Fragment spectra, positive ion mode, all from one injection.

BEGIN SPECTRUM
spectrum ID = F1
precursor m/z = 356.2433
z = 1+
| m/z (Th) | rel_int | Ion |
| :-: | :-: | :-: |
| 57.0340 | 17 |  |
| 60.0812 | 190 | C3H10N+ |
| 67.0546 | 26 | C5H7+ |
| 69.0702 | 26 | C5H9+ |
| 79.0544 | 26 | C6H7+ |
| 81.0700 | 31 | C6H9+ |
| 83.0493 | 199 | C5H7O+ |
| 83.0856 | 18 |  |
| 85.0285 | 582 | C4H5O2+ |
| 93.0699 | 72 | C7H9+ |
| 95.0490 | 13 |  |
| 95.0854 | 21 |  |
| 97.0649 | 23 |  |
| 107.0855 | 64 | C8H11+ |
| 109.1013 | 50 | C8H13+ |
| 121.1012 | 18 |  |
| 133.1011 | 18 |  |
| 135.1168 | 110 | C10H15+ |
| 144.1018 | 52 | C7H14NO2+ |
| 145.0493 | 12 |  |
| 149.1325 | 80 | C11H17+ |
| 151.1118 | 223 | C10H15O+ |
| 153.1274 | 83 | C10H17O+ |
| 159.1166 | 19 |  |
| 162.1124 | 74 | C7H16NO3+ |
| 167.1430 | 49 | C11H19O+ |
| 177.1274 | 37 | C12H17O+ |
| 195.1380 | 106 | C12H19O2+ |
| 213.1487 | 29 | C12H21O3+ |
| 230.1388 | 35 | C11H20NO4+ |
| 267.1582 | 12 |  |
| 279.1583 | 12 |  |
| 297.1685 | 62 | C16H25O5+ (C3H9N lost) |
| 356.2433 | 999 | C19H34NO5+ precursor |
END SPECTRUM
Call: CAR 12:2;O, C19H33NO5, [M+H]+; acylcarnitine by its class-specific fragments. Only the carbons, unsaturation and extra oxygens of the chain are known. Eluted at 4.6 min.

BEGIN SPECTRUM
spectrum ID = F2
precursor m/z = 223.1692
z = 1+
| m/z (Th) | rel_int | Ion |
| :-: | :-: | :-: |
| 61.0401 | 196 |  |
| 67.0546 | 283 | C5H7+ |
| 69.0702 | 103 | C5H9+ |
| 79.0545 | 248 | C6H7+ |
| 81.0700 | 437 | C6H9+ |
| 84.9599 | 110 |  |
| 91.0544 | 92 | C7H7+ |
| 93.0698 | 888 | C7H9+ |
| 95.0855 | 517 | C7H11+ |
| 98.9866 | 99 |  |
| 105.0699 | 102 | C8H9+ |
| 107.0855 | 620 | C8H11+ |
| 109.1012 | 445 | C8H13+ |
| 113.9637 | 425 |  |
| 116.9969 | 226 |  |
| 121.0650 | 100 | C8H9O+ |
| 121.1011 | 451 | C9H13+ |
| 126.0551 | 95 |  |
| 135.0076 | 240 |  |
| 135.0805 | 236 | C9H11O+ (C5H12O lost) |
| 135.1169 | 93 | C10H15+ (C4H8O2 lost) |
| 138.0550 | 195 |  |
| 141.9585 | 286 |  |
| 145.1012 | 91 | C11H13+ (C3H10O2 lost) |
| 149.0956 | 378 | C10H13O+ (C4H10O lost) |
| 155.9749 | 442 |  |
| 156.9823 | 108 |  |
| 159.9691 | 382 |  |
| 163.0024 | 549 |  |
| 163.1480 | 999 | C12H19+ (C2H4O2 lost) |
| 177.9565 | 122 |  |
| 181.0723 | 452 |  |
| 187.1474 | 219 | C14H19+ (2 H2O lost) |
| 200.9722 | 281 |  |
| 205.1592 | 287 | C14H21O+ (H2O lost) |
| 223.1701 | 264 | C14H23O2+ precursor |
END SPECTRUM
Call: The ion is C14H23O2+. (p = 0.97). Eluted at 4.6 min.

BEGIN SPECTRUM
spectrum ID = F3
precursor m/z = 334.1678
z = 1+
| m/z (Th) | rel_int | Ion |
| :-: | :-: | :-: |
| 55.0183 | 188 | C3H3O+ |
| 55.0547 | 49 | C4H7+ |
| 57.0704 | 44 | C4H9+ |
| 67.0545 | 50 | C5H7+ |
| 69.0701 | 397 | C5H9+ |
| 76.0217 | 643 | C2H6NS+ |
| 79.0543 | 40 |  |
| 81.0698 | 72 | C6H9+ |
| 83.0856 | 183 | C6H11+ |
| 84.0444 | 140 | C4H6NO+ |
| 88.0393 | 73 | C3H6NO2+ |
| 93.0698 | 85 | C7H9+ |
| 95.0854 | 100 | C7H11+ |
| 97.0648 | 79 | C6H9O+ |
| 102.0005 | 38 |  |
| 102.0548 | 68 | C4H8NO2+ |
| 107.0854 | 90 | C8H11+ |
| 109.1011 | 61 | C8H13+ |
| 118.0320 | 999 | C4H8NOS+ |
| 119.0856 | 36 |  |
| 121.1010 | 38 |  |
| 122.0270 | 42 | C3H8NO2S+ |
| 130.0498 | 190 | C5H8NO3+ |
| 135.1167 | 186 | C10H15+ |
| 143.0886 | 68 | C8H15S+ |
| 146.0269 | 829 | C5H8NO2S+ |
| 153.1273 | 827 | C10H17O+ |
| 154.1308 | 32 |  |
| 228.1416 | 669 | C12H22NOS+ |
| 229.1452 | 39 |  |
| 246.1525 | 117 | C12H24NO2S+ (C3H4O3 lost) |
| 252.1414 | 154 | C14H22NOS+ (CH6O4 lost) |
| 270.1519 | 136 | C14H24NO2S+ (CH2O2 + H2O lost) |
| 274.1467 | 72 | C13H24NO3S+ (C2H4O2 lost) |
| 275.1299 | 71 | C13H23O4S+ (C2H5NO lost) |
| 288.1620 | 195 | C14H26NO3S+ (CH2O2 lost) |
END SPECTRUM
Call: Likely formula C15H27NO5S ([M+H]+, ion C15H28NO5S+). (p = 0.99). Eluted at 4.7 min.
Possible structures for C15H27NO5S [M+H]+ (probability): CCCCCCCC(CC(=O)O)SCC(NC(C)=O)C(=O)O (in silico), p=0.11; CCCCCCCC(O)CC(=O)SCC(NC(C)=O)C(=O)O (in silico), p=0.04; not listed, p=0.85

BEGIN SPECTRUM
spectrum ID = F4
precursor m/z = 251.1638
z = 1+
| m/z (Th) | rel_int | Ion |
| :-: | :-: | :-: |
| 57.0703 | 608 | C4H9+ |
| 67.0546 | 33 |  |
| 69.0701 | 19 |  |
| 79.0544 | 21 |  |
| 81.0699 | 43 | C6H9+ |
| 91.0543 | 22 |  |
| 93.0699 | 38 | C7H9+ |
| 95.0493 | 27 |  |
| 95.0854 | 43 | C7H11+ |
| 105.0699 | 20 |  |
| 107.0858 | 32 |  |
| 109.1012 | 23 |  |
| 121.1015 | 29 |  |
| 131.0854 | 23 |  |
| 133.1009 | 23 |  |
| 135.0804 | 28 |  |
| 135.1167 | 25 |  |
| 139.0389 | 179 | C7H7O3+ |
| 149.0967 | 31 |  |
| 153.0549 | 36 |  |
| 177.1274 | 28 |  |
| 183.0598 | 39 |  |
| 187.1478 | 20 |  |
| 191.1071 | 31 |  |
| 195.1015 | 936 | C11H15O3+ (C4H8 lost) |
| 196.1052 | 42 |  |
| 205.1588 | 108 | C14H21O+ (CH2O2 lost) |
| 209.1172 | 393 | C12H17O3+ (C3H6 lost) |
| 210.1217 | 35 |  |
| 233.1530 | 34 |  |
| 251.1639 | 999 | C15H23O3+ precursor |
END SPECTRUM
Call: The ion is C15H23O3+. May be an in-source fragment. (p = 1.00). Eluted at 4.6 min.

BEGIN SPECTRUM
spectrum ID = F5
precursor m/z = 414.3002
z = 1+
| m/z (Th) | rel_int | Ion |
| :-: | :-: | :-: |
| 76.0395 | 999 | C2H6NO2+ |
| 81.0700 | 279 | C6H9+ |
| 85.0649 | 124 | C5H9O+ |
| 93.0699 | 173 | C7H9+ |
| 95.0855 | 221 | C7H11+ |
| 105.0698 | 153 | C8H9+ |
| 107.0855 | 298 | C8H11+ |
| 109.1012 | 179 | C8H13+ |
| 119.0855 | 216 | C9H11+ |
| 121.1011 | 224 | C9H13+ |
| 133.1011 | 261 | C10H13+ |
| 135.1168 | 275 | C10H15+ |
| 145.1011 | 170 | C11H13+ |
| 147.1168 | 284 | C11H15+ |
| 149.1325 | 220 | C11H17+ |
| 158.0812 | 419 | C7H12NO3+ |
| 159.1168 | 207 | C12H15+ |
| 161.1325 | 331 | C12H17+ |
| 163.1118 | 141 | C11H15O+ |
| 163.1481 | 99 | C12H19+ |
| 173.1326 | 121 | C13H17+ |
| 175.1481 | 284 | C13H19+ |
| 177.1273 | 181 | C12H17O+ |
| 185.1324 | 132 | C14H17+ |
| 187.1482 | 140 | C14H19+ |
| 189.1638 | 160 | C14H21+ |
| 199.1481 | 106 | C15H19+ |
| 201.1638 | 446 | C15H21+ |
| 211.1483 | 133 | C16H19+ |
| 213.1637 | 142 | C16H21+ |
| 215.1796 | 329 | C16H23+ |
| 227.1792 | 96 | C17H23+ |
| 238.1441 | 104 | C13H20NO3+ |
| 321.2573 | 405 | C24H33+ (C2H7NO3 lost) |
| 339.2683 | 517 | C24H35O+ (C2H5NO2 lost) |
| 414.2996 | 765 | C26H40NO3+ precursor |
END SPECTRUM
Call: The ion is C26H40NO3+. Likely class: Steroids and steroid derivatives. (p = 1.00). Eluted at 4.5 min.

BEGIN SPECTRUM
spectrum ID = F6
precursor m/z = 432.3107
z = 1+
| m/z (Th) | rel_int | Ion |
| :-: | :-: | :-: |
| 76.0395 | 423 | C2H6NO2+ |
| 81.0700 | 175 | C6H9+ |
| 93.0700 | 91 | C7H9+ |
| 95.0855 | 160 | C7H11+ |
| 105.0699 | 93 | C8H9+ |
| 107.0856 | 154 | C8H11+ |
| 109.1012 | 118 | C8H13+ |
| 119.0855 | 133 | C9H11+ |
| 121.1012 | 168 | C9H13+ |
| 133.1012 | 159 | C10H13+ |
| 135.1168 | 162 | C10H15+ |
| 145.1013 | 151 | C11H13+ |
| 147.1169 | 246 | C11H15+ |
| 149.1325 | 153 | C11H17+ |
| 158.0813 | 277 | C7H12NO3+ |
| 159.1171 | 164 | C12H15+ |
| 161.1325 | 263 | C12H17+ |
| 163.1116 | 70 | C11H15O+ |
| 163.1481 | 71 | C12H19+ |
| 173.1326 | 97 | C13H17+ |
| 175.1482 | 190 | C13H19+ |
| 177.1274 | 85 | C12H17O+ |
| 185.1326 | 71 | C14H17+ |
| 187.1482 | 79 | C14H19+ |
| 189.1637 | 116 | C14H21+ |
| 199.1483 | 73 | C15H19+ |
| 201.1637 | 300 | C15H21+ |
| 203.1798 | 84 | C15H23+ |
| 213.1634 | 81 | C16H21+ |
| 215.1796 | 196 | C16H23+ |
| 255.2109 | 191 |  |
| 256.2139 | 86 |  |
| 321.2574 | 240 | C24H33+ |
| 339.2682 | 379 | C24H35O+ (C2H7NO3 lost) |
| 414.3004 | 999 | C26H40NO3+ (H2O lost) |
| 415.3035 | 110 |  |
END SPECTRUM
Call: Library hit: Glycoursodeoxycholic acid; C26H43NO5; [M+H-H2O]+; CC(CCC(=O)NCC(=O)O)C1CCC2C3C(O)CC4CC(O)CCC4(C)C3CCC12C. Isomers are not excluded. Eluted at 4.6 min.

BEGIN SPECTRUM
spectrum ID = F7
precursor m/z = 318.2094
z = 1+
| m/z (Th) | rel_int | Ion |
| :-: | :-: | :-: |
| 58.9954 | 28 |  |
| 67.0546 | 38 |  |
| 69.0701 | 42 | C5H9+ |
| 76.0218 | 84 | C2H6NS+ |
| 77.0058 | 999 | C2H5OS+ |
| 81.0700 | 97 | C6H9+ |
| 83.0856 | 38 |  |
| 93.0699 | 26 |  |
| 94.0321 | 930 | C2H8NOS+ |
| 95.0855 | 105 | C7H11+ |
| 107.0855 | 32 |  |
| 109.1012 | 74 | C8H13+ |
| 119.0855 | 29 |  |
| 123.1167 | 28 |  |
| 133.1012 | 37 |  |
| 165.1638 | 75 | C12H21+ |
| 189.1637 | 43 | C14H21+ |
| 318.2093 | 57 | C16H32NO3S+ precursor |
END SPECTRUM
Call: The ion is C16H32NO3S+. (p = 0.96). Eluted at 4.6 min.

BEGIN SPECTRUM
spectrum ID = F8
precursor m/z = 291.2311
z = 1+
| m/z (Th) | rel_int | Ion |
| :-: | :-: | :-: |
| 67.0545 | 67 | C5H7+ |
| 69.0702 | 28 |  |
| 81.0701 | 187 | C6H9+ |
| 83.0856 | 23 |  |
| 93.0698 | 70 | C7H9+ |
| 95.0855 | 96 | C7H11+ |
| 105.0699 | 86 | C8H9+ |
| 107.0855 | 157 | C8H11+ |
| 109.1010 | 64 | C8H13+ |
| 119.0855 | 65 | C9H11+ |
| 121.1012 | 84 | C9H13+ |
| 123.1165 | 27 |  |
| 131.0853 | 71 | C10H11+ |
| 133.1012 | 173 | C10H13+ |
| 135.1168 | 162 | C10H15+ |
| 145.1014 | 122 | C11H13+ |
| 147.1171 | 144 | C11H15+ |
| 149.1325 | 42 | C11H17+ |
| 159.1169 | 160 | C12H15+ |
| 161.1329 | 107 | C12H17+ |
| 163.1479 | 48 | C12H19+ |
| 166.0867 | 38 |  |
| 173.1325 | 159 | C13H17+ |
| 175.1480 | 46 | C13H19+ |
| 185.1329 | 89 |  |
| 187.1485 | 56 | C14H19+ |
| 189.1635 | 49 | C14H21+ |
| 199.1483 | 257 |  |
| 201.1636 | 74 | C15H21+ (C4H10O2 lost) |
| 213.1637 | 75 | C16H21+ (C3H10O2 lost) |
| 215.1796 | 452 | C16H23+ (C3H8O2 lost) |
| 255.2106 | 999 | C19H27+ (2 H2O lost) |
| 256.2148 | 83 |  |
| 273.1877 | 33 |  |
| 273.2208 | 192 | C19H29O+ (H2O lost) |
| 291.2305 | 22 | C19H31O2+ precursor |
END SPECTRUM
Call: The ion is C19H31O2+. Likely class: Steroids and steroid derivatives. (p = 1.00). Eluted at 4.5 min.

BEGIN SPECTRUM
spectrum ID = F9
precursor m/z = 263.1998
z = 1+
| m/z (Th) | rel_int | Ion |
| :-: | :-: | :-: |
| 55.0547 | 298 | C4H7+ |
| 67.0545 | 124 | C5H7+ |
| 69.0701 | 205 | C5H9+ |
| 81.0700 | 969 | C6H9+ |
| 83.0492 | 126 | C5H7O+ |
| 83.0855 | 104 | C6H11+ |
| 85.0648 | 504 | C5H9O+ |
| 93.0698 | 505 | C7H9+ |
| 95.0854 | 471 | C7H11+ |
| 97.1012 | 111 | C7H13+ |
| 99.0437 | 142 | C5H7O2+ |
| 101.0596 | 248 | C5H9O2+ |
| 105.0697 | 171 | C8H9+ |
| 107.0854 | 734 | C8H11+ |
| 109.0647 | 307 | C7H9O+ |
| 109.1011 | 367 | C8H13+ |
| 119.0853 | 189 | C9H11+ |
| 121.1011 | 816 | C9H13+ |
| 123.1169 | 225 | C9H15+ |
| 127.0753 | 352 | C7H11O2+ |
| 133.1011 | 280 | C10H13+ |
| 135.1166 | 428 | C10H15+ |
| 137.1323 | 147 | C10H17+ |
| 147.1169 | 261 | C11H15+ |
| 149.0959 | 126 | C10H13O+ |
| 149.1324 | 999 | C11H17+ |
| 157.1011 | 102 |  |
| 163.1483 | 214 | C12H19+ |
| 167.1069 | 120 | C10H15O2+ (C7H12 lost) |
| 175.1114 | 202 | C12H15O+ (C5H12O lost) |
| 181.1219 | 114 | C11H17O2+ (C6H10 lost) |
| 193.1225 | 113 | C12H17O2+ (C5H10 lost) |
| 203.1793 | 213 | C15H23+ (C2H4O2 lost) |
| 207.1380 | 119 | C13H19O2+ (C4H8 lost) |
| 245.1895 | 124 | C17H25O+ (H2O lost) |
| 263.2003 | 679 | C17H27O2+ precursor |
END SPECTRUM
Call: The ion is C17H27O2+. (p = 1.00). Eluted at 4.6 min.

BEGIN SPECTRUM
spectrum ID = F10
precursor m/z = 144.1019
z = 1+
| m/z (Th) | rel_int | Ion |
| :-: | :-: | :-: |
| 55.0546 | 16 |  |
| 56.9652 | 39 |  |
| 58.0656 | 17 |  |
| 61.0400 | 15 |  |
| 62.9294 | 12 |  |
| 69.0338 | 17 |  |
| 70.0127 | 26 |  |
| 70.0654 | 15 |  |
| 71.0494 | 14 |  |
| 79.0180 | 275 | C5H3O+ (C2H11NO lost) |
| 81.0143 | 16 |  |
| 81.0698 | 13 |  |
| 84.0445 | 18 |  |
| 84.0809 | 37 | C5H10N+ (C2H4O2 lost) |
| 84.9597 | 141 |  |
| 85.0285 | 25 | C4H5O2+ (C3H9N lost) |
| 85.0395 | 14 |  |
| 85.0649 | 11 |  |
| 88.0232 | 191 |  |
| 97.0284 | 15 |  |
| 98.0600 | 111 | C5H8NO+ (C2H6O lost) |
| 98.0964 | 458 | C6H12N+ (CH2O2 lost) |
| 99.0439 | 31 | C5H7O2+ (C2H7N lost) |
| 99.0996 | 12 |  |
| 100.0201 | 29 |  |
| 102.0549 | 12 |  |
| 102.9701 | 37 |  |
| 116.9971 | 24 |  |
| 120.9809 | 19 |  |
| 121.9661 | 90 |  |
| 122.0192 | 85 |  |
| 126.0914 | 38 | C7H12NO+ (H2O lost) |
| 135.0076 | 32 |  |
| 144.1019 | 999 | C7H14NO2+ precursor |
END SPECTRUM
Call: The ion is C7H14NO2+. (p = 1.00). Eluted at 4.6 min.

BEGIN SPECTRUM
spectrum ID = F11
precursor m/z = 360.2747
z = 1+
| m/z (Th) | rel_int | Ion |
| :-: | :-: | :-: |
| 60.0812 | 117 | C3H10N+ |
| 81.0700 | 30 |  |
| 85.0285 | 999 | C4H5O2+ |
| 95.0854 | 23 |  |
| 103.0388 | 41 | C4H7O3+ |
| 107.0854 | 21 |  |
| 121.1011 | 22 |  |
| 144.1018 | 41 | C7H14NO2+ |
| 145.0494 | 104 | C6H9O4+ |
| 163.1479 | 32 |  |
| 181.1583 | 36 |  |
| 253.1575 | 21 |  |
| 271.1689 | 52 |  |
| 283.1903 | 33 |  |
| 289.1792 | 85 |  |
| 307.1895 | 70 |  |
| 360.2744 | 704 | C19H38NO5+ precursor |
END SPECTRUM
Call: Level 3: CAR 12:0;O | C19H37NO5 | [M+H]+. Eluted at 4.6 min.

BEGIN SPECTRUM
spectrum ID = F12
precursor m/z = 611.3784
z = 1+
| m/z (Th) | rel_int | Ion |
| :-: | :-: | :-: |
| 69.0702 | 55 | C5H9+ |
| 81.0700 | 73 | C6H9+ |
| 83.0856 | 49 | C6H11+ |
| 95.0855 | 120 | C7H11+ |
| 105.0698 | 72 | C8H9+ |
| 107.0856 | 67 | C8H11+ |
| 109.1012 | 220 | C8H13+ |
| 121.1012 | 53 | C9H13+ |
| 123.1172 | 64 | C9H15+ |
| 127.1118 | 153 | C8H15O+ |
| 133.1015 | 65 | C10H13+ |
| 135.1162 | 49 | C10H15+ |
| 141.0182 | 191 | C6H5O4+ |
| 145.1014 | 202 | C11H13+ |
| 147.1168 | 49 | C11H15+ |
| 159.1169 | 161 | C12H15+ |
| 161.1327 | 64 | C12H17+ |
| 171.1167 | 62 | C13H15+ |
| 173.1326 | 74 | C13H17+ |
| 175.1482 | 57 | C13H19+ |
| 199.1481 | 73 | C15H19+ |
| 201.1640 | 73 | C15H21+ |
| 213.1640 | 59 | C16H21+ |
| 215.1786 | 62 | C16H23+ |
| 227.1792 | 120 | C17H23+ |
| 241.1951 | 49 | C18H25+ |
| 253.1944 | 171 | C19H25+ |
| 255.2101 | 69 | C19H27+ |
| 281.2246 | 54 |  |
| 307.2422 | 58 | C23H31+ |
| 325.2522 | 192 | C23H33O+ |
| 363.3041 | 331 |  |
| 381.3154 | 999 | C27H41O+ |
| 382.3188 | 76 |  |
| 399.3263 | 321 | C27H43O2+ |
| 557.3454 | 147 | C33H49O7+ (3 H2O lost) |
END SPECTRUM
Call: The ion is C33H55O10+. (p = 0.93). Eluted at 4.7 min.

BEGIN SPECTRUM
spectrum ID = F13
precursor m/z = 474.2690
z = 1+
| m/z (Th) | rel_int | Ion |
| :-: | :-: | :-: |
| 55.0548 | 139 | C4H7+ |
| 69.0702 | 132 | C5H9+ |
| 81.0700 | 763 | C6H9+ |
| 83.0856 | 109 | C6H11+ |
| 85.0649 | 157 | C5H9O+ |
| 93.0699 | 481 | C7H9+ |
| 95.0855 | 526 | C7H11+ |
| 99.0441 | 148 | C5H7O2+ |
| 101.0599 | 147 | C5H9O2+ |
| 105.0697 | 153 | C8H9+ |
| 107.0855 | 644 | C8H11+ |
| 109.0647 | 108 | C7H9O+ |
| 109.1011 | 491 | C8H13+ |
| 119.0855 | 242 | C9H11+ |
| 121.1011 | 745 | C9H13+ |
| 123.1166 | 264 | C9H15+ |
| 127.0751 | 216 | C7H11O2+ |
| 133.1013 | 222 | C10H13+ |
| 135.1167 | 448 | C10H15+ |
| 137.1326 | 132 | C10H17+ |
| 147.1169 | 231 | C11H15+ |
| 149.1325 | 999 | C11H17+ |
| 153.0909 | 110 | C9H13O2+ |
| 159.1170 | 94 | C12H15+ |
| 161.1326 | 92 | C12H17+ |
| 163.1483 | 189 | C12H19+ |
| 167.1065 | 175 | C10H15O2+ |
| 171.1171 | 88 | C13H15+ |
| 175.1115 | 213 | C12H15O+ |
| 181.1221 | 124 | C11H17O2+ |
| 189.1273 | 92 | C13H17O+ |
| 193.1227 | 159 | C12H17O2+ |
| 203.1795 | 277 | C15H23+ |
| 207.1381 | 131 | C13H19O2+ |
| 245.1902 | 179 | C17H25O+ |
| 263.2004 | 418 | C17H27O2+ |
END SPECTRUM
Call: Likely formula C23H36O9 ([M+NH4]+, ion C23H40NO9+). (p = 0.95). Eluted at 4.6 min.

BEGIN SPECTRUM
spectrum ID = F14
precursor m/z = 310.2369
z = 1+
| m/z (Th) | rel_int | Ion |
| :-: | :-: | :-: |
| 60.0448 | 27 |  |
| 60.0812 | 23 |  |
| 61.0400 | 24 |  |
| 67.0545 | 26 |  |
| 79.0544 | 35 |  |
| 81.0700 | 66 | C6H9+ |
| 85.0285 | 454 | C4H5O2+ |
| 93.0697 | 48 | C7H9+ |
| 95.0854 | 49 | C7H11+ |
| 105.0698 | 35 |  |
| 107.0855 | 28 |  |
| 109.1009 | 37 |  |
| 119.0854 | 25 |  |
| 121.1012 | 75 | C9H13+ |
| 122.0963 | 25 |  |
| 131.0855 | 28 |  |
| 135.1168 | 27 |  |
| 149.0958 | 26 |  |
| 247.1692 | 21 |  |
| 250.2161 | 105 | C16H28NO+ (C2H4O2 lost) |
| 251.1273 | 26 |  |
| 264.2319 | 255 | C17H30NO+ (CH2O2 lost) |
| 265.2348 | 22 |  |
| 275.1638 | 27 |  |
| 292.2264 | 999 | C18H30NO2+ (H2O lost) |
| 293.2305 | 70 |  |
| 310.2369 | 495 | C18H32NO3+ precursor |
END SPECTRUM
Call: The ion is C18H32NO3+. (p = 0.96). Eluted at 4.6 min.

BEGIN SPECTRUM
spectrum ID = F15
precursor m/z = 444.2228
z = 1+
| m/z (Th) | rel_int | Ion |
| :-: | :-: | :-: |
| 57.0703 | 61 | C4H9+ |
| 195.1015 | 226 | C11H15O3+ |
| 209.1158 | 22 |  |
| 233.1535 | 126 | C15H21O2+ |
| 251.1639 | 999 | C15H23O3+ |
| 252.1671 | 58 |  |
END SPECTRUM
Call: Likely formula C21H30O9 ([M+NH4]+, ion C21H34NO9+). Likely class: Organooxygen compounds. (p = 0.99). Eluted at 4.6 min.
Possible structures for C21H30O9 [M+NH4]+ (probability): CC(C)(C)c1cc(C(=O)OC2OC(C(=O)O)C(O)C(O)C2O)cc(C(C)(C)C)c1O (in silico), p=0.09; CC(C)(C)c1cc(C(=O)O)cc(C(C)(C)C)c1OC1OC(C(=O)O)C(O)C(O)C1O (in silico), p=0.03; not listed, p=0.88

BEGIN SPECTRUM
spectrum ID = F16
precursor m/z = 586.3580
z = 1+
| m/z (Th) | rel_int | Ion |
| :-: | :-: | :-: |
| 81.0700 | 216 | C6H9+ |
| 93.0697 | 25 |  |
| 95.0856 | 59 | C7H11+ |
| 101.0599 | 24 |  |
| 107.0852 | 31 |  |
| 109.1010 | 55 | C8H13+ |
| 119.0856 | 22 |  |
| 121.1012 | 33 |  |
| 123.1167 | 27 |  |
| 133.1013 | 31 |  |
| 135.1167 | 87 | C10H15+ |
| 141.0181 | 67 | C6H5O4+ |
| 147.1166 | 71 | C11H15+ |
| 148.0041 | 34 |  |
| 149.1325 | 67 | C11H17+ |
| 159.1169 | 27 |  |
| 161.1326 | 165 | C12H17+ |
| 163.1477 | 34 |  |
| 175.1486 | 91 | C13H19+ |
| 177.1275 | 22 |  |
| 181.1218 | 22 |  |
| 187.1480 | 35 |  |
| 189.1634 | 56 | C14H21+ |
| 195.1376 | 22 |  |
| 197.0813 | 34 |  |
| 201.1635 | 33 |  |
| 215.1796 | 62 | C16H23+ |
| 221.1542 | 32 |  |
| 247.1694 | 23 |  |
| 261.1854 | 22 |  |
| 275.2007 | 85 | C18H27O2+ |
| 321.2548 | 24 |  |
| 339.2676 | 81 |  |
| 356.2659 | 63 |  |
| 357.2787 | 999 | C24H37O2+ |
| 358.2810 | 100 |  |
END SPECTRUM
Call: Likely formula C30H48O10 ([M+NH4]+, ion C30H52NO10+). Likely class: Steroids and steroid derivatives. (p = 0.97). Eluted at 4.6 min.
Possible structures for C30H48O10 [M+NH4]+ (probability): CC(CCC(=O)O)C1CCC2C3C(O)CC4CC(OC5OC(C(=O)O)C(O)C(O)C5O)CCC4(C)C3CCC12C, p=0.14; chenodeoxycholoyl-24-O-(beta-glucuronate), CC(CCC(=O)OC1OC(C(=O)O)C(O)C(O)C1O)C1CCC2C3C(O)CC4CC(O)CCC4(C)C3CCC12C, p=0.11; hyodeoxycholate 6-O-(beta-glucuronate), CC(CCC(=O)O)C1CCC2C3CC(OC4OC(C(=O)O)C(O)C(O)C4O)C4CC(O)CCC4(C)C3CCC12C, p=0.06; deoxycholic acid 3-glucuronide, CC(CCC(=O)O)C1CCC2C3CCC4CC(OC5OC(C(=O)O)C(O)C(O)C5O)CCC4(C)C3CC(O)C12C, p=0.05; not listed, p=0.64

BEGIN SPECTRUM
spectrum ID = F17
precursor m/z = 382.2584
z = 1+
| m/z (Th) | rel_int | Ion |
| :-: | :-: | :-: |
| 60.0812 | 240 | C3H10N+ |
| 67.0546 | 93 | C5H7+ |
| 69.0701 | 47 | C5H9+ |
| 79.0544 | 52 | C6H7+ |
| 81.0700 | 161 | C6H9+ |
| 83.0856 | 47 | C6H11+ |
| 85.0285 | 619 | C4H5O2+ |
| 91.0542 | 78 | C7H7+ |
| 93.0698 | 118 | C7H9+ |
| 95.0489 | 31 |  |
| 95.0854 | 176 | C7H11+ |
| 105.0698 | 95 | C8H9+ |
| 107.0854 | 75 | C8H11+ |
| 109.0646 | 30 |  |
| 109.1010 | 80 | C8H13+ |
| 119.0854 | 152 | C9H11+ |
| 121.1012 | 47 | C9H13+ |
| 131.0852 | 27 |  |
| 133.1009 | 81 | C10H13+ |
| 135.1168 | 86 | C10H15+ |
| 144.1021 | 70 | C7H14NO2+ |
| 145.1014 | 37 |  |
| 147.1167 | 27 |  |
| 149.1328 | 27 |  |
| 159.1168 | 43 | C12H15+ |
| 161.1323 | 256 | C12H17+ |
| 173.0445 | 43 | C7H9O5+ |
| 175.1481 | 30 |  |
| 179.1429 | 29 |  |
| 232.1179 | 999 | C10H18NO5+ |
| 233.1209 | 28 |  |
| 382.2591 | 978 | C21H36NO5+ precursor |
END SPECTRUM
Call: Level 3: CAR 14:3;O | C21H35NO5 | [M+H]+. Only the carbons, unsaturation and extra oxygens of the chain are known. Eluted at 4.6 min.

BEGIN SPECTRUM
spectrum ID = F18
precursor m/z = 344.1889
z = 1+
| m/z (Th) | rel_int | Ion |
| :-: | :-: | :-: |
| 55.0547 | 114 | C4H7+ |
| 57.0704 | 100 | C4H9+ |
| 67.0545 | 221 | C5H7+ |
| 69.0702 | 148 | C5H9+ |
| 76.0395 | 106 | C2H6NO2+ |
| 79.0544 | 309 | C6H7+ |
| 81.0700 | 442 | C6H9+ |
| 83.0856 | 97 | C6H11+ |
| 88.0394 | 321 | C3H6NO2+ |
| 91.0543 | 106 | C7H7+ |
| 93.0699 | 466 | C7H9+ |
| 95.0855 | 429 | C7H11+ |
| 97.1011 | 113 | C7H13+ |
| 105.0699 | 129 | C8H9+ |
| 107.0855 | 388 | C8H11+ |
| 109.1012 | 221 | C8H13+ |
| 119.0855 | 97 | C9H11+ |
| 121.0647 | 109 | C8H9O+ |
| 121.1011 | 352 | C9H13+ |
| 123.1169 | 202 | C9H15+ |
| 135.0804 | 110 | C9H11O+ |
| 135.1165 | 128 | C10H15+ |
| 139.0750 | 144 | C8H11O2+ |
| 145.1010 | 99 | C11H13+ |
| 153.0909 | 110 | C9H13O2+ |
| 161.1325 | 184 | C12H17+ |
| 163.0751 | 131 | C10H11O2+ |
| 163.1481 | 999 | C12H19+ |
| 187.1477 | 168 | C14H19+ |
| 189.1124 | 132 | C9H17O4+ |
| 190.1152 | 111 |  |
| 205.1590 | 192 | C14H21O+ |
| 223.1696 | 103 | C14H23O2+ |
| 250.1877 | 132 |  |
| 327.1628 | 96 | C17H27O4S+ (NH3 lost) |
| 344.1883 | 168 | C17H30NO4S+ precursor |
END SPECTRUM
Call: Best ion formula, uncertain: C17H30NO4S+. (p = 0.88). Eluted at 4.7 min.

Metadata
Species: Homo sapiens
Acquired on: Q Exactive
Study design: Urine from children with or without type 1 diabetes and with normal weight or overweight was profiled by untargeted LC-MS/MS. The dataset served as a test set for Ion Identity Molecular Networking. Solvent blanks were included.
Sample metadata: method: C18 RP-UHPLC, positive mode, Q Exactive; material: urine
Project: IIN - Seed Urine Data
